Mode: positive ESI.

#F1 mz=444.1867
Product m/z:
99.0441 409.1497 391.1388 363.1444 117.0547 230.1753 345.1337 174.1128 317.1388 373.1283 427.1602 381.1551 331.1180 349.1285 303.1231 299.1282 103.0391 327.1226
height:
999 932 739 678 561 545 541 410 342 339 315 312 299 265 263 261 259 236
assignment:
[C5H7O2+] [C20H25O9+ (H2O + NH3 lost)] [C20H23O8+ (2 H2O + NH3 lost)] [C19H23O7+ (CH7NO3 lost)] [C5H9O3+] [C12H24NO3+] [C19H21O6+ (CH9NO4 lost)] [C8H16NO3+] [C18H21O5+] [C20H21O7+ (H9NO3 lost)] [C20H27O10+ (NH3 lost)] [C19H25O8+ (CH5NO2 lost)] [C18H19O6+] [C18H21O7+ (C2H9NO3 lost)] [C17H19O5+] [C18H19O4+] [C4H7O3+] [C19H19O5+]
Call: The ion is C20H30NO10+. Retention time: 4.8 min.

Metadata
Source given for the study: environmental samples
Acquired on: Q Exactive
Study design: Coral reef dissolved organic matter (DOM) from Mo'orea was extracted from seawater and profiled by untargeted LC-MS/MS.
Method: Q Exactive LC-MS/MS, PPL extract
Setting: coral reef, Mo'orea
Material: seawater DOM (PPL extract)
Study: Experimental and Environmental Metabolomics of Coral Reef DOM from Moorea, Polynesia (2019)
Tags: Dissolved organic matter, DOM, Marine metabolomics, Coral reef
